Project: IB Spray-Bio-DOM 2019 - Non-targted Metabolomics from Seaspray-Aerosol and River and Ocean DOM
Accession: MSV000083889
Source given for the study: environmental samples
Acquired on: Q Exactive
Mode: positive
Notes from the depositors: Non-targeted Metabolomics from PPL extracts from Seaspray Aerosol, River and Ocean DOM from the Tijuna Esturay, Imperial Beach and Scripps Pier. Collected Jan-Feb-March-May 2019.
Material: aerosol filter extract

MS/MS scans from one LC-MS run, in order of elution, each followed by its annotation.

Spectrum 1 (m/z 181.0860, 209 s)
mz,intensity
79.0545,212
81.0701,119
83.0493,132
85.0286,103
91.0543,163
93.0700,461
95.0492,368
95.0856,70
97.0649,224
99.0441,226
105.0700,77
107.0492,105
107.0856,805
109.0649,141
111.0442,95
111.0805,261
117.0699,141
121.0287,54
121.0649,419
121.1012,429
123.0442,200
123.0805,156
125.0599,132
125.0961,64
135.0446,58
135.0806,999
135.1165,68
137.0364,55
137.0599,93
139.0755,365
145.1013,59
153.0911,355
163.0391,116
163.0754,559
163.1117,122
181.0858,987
Composition C10H13O3+; not identified further. (p = 1.00)

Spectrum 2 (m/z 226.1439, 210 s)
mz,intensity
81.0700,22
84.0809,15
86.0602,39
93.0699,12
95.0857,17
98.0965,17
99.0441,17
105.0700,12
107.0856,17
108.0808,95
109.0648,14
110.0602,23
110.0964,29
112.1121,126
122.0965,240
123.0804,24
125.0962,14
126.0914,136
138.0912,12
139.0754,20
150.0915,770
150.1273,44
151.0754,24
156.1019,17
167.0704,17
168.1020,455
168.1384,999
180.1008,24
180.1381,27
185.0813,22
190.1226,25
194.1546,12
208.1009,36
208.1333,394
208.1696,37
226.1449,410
C12H20NO3+; most likely C12H19NO3 as [M+H]+. No structure assigned. (p = 0.84)

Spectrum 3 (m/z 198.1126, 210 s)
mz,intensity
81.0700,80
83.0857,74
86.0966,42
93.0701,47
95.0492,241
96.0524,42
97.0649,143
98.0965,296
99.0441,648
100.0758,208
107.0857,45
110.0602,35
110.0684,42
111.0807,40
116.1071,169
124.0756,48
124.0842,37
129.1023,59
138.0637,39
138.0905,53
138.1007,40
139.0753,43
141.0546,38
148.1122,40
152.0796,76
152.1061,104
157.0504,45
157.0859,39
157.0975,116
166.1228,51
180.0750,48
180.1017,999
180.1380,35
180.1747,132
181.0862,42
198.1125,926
Composition C10H16NO3+; not identified further. (p = 0.99)

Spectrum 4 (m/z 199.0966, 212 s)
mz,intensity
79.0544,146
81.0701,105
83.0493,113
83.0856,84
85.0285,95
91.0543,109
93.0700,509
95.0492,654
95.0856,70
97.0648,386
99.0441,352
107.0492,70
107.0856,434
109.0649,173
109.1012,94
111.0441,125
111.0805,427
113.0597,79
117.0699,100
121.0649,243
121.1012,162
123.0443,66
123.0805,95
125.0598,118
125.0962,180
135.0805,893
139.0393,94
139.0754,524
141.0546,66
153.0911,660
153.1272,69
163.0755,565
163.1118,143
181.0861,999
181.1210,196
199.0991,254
Composition C10H15O4+; not identified further. (p = 1.00)

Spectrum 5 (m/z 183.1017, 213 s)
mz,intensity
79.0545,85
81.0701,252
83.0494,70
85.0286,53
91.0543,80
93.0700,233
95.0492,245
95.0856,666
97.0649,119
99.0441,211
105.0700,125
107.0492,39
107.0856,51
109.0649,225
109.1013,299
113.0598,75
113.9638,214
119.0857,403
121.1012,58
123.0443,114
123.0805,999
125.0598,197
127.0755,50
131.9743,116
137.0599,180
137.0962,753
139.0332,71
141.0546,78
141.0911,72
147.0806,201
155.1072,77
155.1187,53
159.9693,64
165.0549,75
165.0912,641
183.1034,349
Composition C10H15O3+; not identified further. (p = 1.00)

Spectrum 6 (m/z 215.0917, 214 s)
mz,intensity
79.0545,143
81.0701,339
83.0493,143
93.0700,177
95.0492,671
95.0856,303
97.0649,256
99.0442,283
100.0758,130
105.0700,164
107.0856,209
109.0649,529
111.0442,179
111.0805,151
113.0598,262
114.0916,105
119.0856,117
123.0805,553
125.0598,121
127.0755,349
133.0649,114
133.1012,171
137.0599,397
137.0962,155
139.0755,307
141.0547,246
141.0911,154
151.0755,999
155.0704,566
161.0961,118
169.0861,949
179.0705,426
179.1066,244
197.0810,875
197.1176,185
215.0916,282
C10H15O5+; most likely C10H14O5 as [M+H]+. No structure assigned. (p = 0.90)

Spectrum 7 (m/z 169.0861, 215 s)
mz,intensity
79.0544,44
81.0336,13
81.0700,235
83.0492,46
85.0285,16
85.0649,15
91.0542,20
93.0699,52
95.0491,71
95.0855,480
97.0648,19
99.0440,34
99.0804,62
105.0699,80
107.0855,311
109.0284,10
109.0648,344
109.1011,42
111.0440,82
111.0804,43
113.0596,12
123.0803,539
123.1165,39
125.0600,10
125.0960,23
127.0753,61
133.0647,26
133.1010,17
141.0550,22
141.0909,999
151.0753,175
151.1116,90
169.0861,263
Main product ions: 141.0909 C8H13O2+, 109.0648 C7H9O+, 107.0855 C8H11+, 95.0855 C7H11+. Composition C9H13O3+; not identified further. (p = 1.00)

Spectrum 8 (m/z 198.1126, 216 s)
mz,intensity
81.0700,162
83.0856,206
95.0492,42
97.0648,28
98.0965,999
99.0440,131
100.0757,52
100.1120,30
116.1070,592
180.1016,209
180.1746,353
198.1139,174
Fragment formulas: 116.1070 C6H14NO+, 98.0965 C6H12N+. Composition C10H16NO3+; not identified further. (p = 1.00)

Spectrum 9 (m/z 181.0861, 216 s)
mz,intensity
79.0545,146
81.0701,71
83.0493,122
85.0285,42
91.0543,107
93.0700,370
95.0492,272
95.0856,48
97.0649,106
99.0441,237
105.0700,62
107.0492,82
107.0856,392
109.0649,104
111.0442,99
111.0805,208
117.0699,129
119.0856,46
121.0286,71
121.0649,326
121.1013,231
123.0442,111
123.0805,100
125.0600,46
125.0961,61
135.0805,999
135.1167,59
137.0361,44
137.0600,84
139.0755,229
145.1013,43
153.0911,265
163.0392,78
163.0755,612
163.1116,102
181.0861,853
Fragments: 163.0755 C10H11O2+, 135.0805 C9H11O+, 107.0856 C8H11+, 93.0700 C7H9+. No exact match. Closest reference: 3,4-dihydroxyphenylglycol, OCC(O)c1ccc(O)c(O)c1 ([M+H-H2O]+ 153.0546), shifted by +28.0313 (+C2H4). That gives C10H13O3+. Treat the relationship as a lead only.

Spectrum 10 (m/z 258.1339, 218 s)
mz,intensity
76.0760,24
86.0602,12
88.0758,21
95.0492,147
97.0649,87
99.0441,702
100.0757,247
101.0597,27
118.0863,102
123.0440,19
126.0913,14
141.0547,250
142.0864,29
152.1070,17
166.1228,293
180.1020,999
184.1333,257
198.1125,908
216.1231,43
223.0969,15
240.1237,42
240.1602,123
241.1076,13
Peaks explained: 198.1125 C10H16NO3+, 180.1020 C10H14NO2+. Composition C12H20NO5+; not identified further. (p = 1.00)

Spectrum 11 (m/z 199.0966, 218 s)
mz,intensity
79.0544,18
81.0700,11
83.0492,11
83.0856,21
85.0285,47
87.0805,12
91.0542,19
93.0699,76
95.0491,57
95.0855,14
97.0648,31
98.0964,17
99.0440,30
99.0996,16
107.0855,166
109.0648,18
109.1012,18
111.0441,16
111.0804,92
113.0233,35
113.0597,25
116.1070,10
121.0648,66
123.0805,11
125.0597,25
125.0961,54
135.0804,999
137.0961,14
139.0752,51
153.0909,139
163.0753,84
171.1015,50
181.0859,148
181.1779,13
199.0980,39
Peaks explained: 181.0859 C10H13O3+, 163.0753 C10H11O2+, 153.0909 C9H13O2+, 135.0804 C9H11O+, 111.0804 C7H11O+, 107.0855 C8H11+. Composition C10H15O4+; not identified further. (p = 1.00)

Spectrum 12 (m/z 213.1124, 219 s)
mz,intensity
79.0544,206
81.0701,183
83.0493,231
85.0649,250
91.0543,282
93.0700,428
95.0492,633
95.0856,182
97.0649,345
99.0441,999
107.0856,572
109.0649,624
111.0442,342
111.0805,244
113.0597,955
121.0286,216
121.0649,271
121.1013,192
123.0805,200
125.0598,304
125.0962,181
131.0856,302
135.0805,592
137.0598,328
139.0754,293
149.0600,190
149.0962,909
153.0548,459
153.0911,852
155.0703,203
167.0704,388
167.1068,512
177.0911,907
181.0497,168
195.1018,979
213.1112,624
Peaks explained: 195.1018 C11H15O3+, 113.0597 C6H9O2+, 99.0441 C5H7O2+. Composition C11H17O4+; not identified further. (p = 1.00)

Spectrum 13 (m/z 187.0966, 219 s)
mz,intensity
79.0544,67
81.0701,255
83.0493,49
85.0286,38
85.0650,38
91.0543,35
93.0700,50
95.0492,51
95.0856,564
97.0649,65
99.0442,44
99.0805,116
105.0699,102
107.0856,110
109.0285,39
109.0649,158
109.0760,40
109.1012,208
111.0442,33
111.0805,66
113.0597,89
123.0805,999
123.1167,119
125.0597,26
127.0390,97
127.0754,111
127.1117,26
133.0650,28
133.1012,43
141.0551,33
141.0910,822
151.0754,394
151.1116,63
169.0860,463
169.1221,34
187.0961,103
Level 3: related to the [M+H]+ ion of Hydroxyphenyllactic acid, O=C(O)C(O)Cc1ccc(O)cc1, with +H4 (+4.0313 Da). Formula C9H14O4, [M+H]+. Suggests four more hydrogens. The formula is firmer than the structure.

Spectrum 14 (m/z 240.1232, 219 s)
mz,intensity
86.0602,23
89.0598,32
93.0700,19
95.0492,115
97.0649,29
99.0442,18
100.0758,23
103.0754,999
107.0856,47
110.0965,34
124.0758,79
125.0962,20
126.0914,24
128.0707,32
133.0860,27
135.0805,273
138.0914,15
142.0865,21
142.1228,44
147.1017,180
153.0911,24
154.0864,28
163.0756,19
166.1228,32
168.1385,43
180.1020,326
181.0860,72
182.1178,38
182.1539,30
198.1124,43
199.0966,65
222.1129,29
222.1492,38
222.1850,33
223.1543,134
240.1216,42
Assigned ions: 180.1020 C10H14NO2+, 135.0805 C9H11O+, 103.0754 C5H11O2+. Composition C12H18NO4+; not identified further. (p = 0.97)

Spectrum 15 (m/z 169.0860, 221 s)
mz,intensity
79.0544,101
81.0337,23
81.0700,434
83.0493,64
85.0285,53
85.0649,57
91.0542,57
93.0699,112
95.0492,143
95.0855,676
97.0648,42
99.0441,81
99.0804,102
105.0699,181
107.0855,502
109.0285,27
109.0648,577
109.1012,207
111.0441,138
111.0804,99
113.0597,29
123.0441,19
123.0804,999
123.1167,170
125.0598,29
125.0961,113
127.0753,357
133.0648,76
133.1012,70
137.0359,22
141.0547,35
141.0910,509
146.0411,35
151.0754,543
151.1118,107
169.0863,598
Peaks explained: 109.0648 C7H9O+, 95.0855 C7H11+. Composition C9H13O3+; not identified further. (p = 1.00) Possibly an in-source product of 13.

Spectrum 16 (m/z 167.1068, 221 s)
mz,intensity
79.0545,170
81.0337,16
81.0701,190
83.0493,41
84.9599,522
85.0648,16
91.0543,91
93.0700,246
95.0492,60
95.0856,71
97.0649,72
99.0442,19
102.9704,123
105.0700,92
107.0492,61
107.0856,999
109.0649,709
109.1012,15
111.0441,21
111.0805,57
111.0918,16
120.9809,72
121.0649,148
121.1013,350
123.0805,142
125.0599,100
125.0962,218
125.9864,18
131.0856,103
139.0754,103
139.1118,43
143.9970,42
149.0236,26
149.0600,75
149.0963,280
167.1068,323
Composition C10H15O2+; not identified further. (p = 1.00)

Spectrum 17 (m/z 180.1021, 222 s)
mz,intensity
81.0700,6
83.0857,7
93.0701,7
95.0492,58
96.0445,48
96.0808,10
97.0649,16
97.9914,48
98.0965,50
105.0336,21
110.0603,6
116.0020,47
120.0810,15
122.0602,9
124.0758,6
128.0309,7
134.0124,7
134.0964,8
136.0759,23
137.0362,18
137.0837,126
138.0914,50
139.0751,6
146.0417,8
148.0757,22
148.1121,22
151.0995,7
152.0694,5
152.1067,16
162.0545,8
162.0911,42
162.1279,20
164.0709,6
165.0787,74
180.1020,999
Composition C10H14NO2+; not identified further. (p = 1.00)

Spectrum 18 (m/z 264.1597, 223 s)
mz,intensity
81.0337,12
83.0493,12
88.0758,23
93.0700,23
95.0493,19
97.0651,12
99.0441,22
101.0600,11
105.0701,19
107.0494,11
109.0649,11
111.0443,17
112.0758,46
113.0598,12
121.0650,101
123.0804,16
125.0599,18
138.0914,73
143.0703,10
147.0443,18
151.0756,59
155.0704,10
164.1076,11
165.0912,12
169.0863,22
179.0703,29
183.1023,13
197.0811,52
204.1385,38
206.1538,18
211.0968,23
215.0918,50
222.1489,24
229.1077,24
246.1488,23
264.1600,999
Composition C15H22NO3+; not identified further. (p = 0.99)
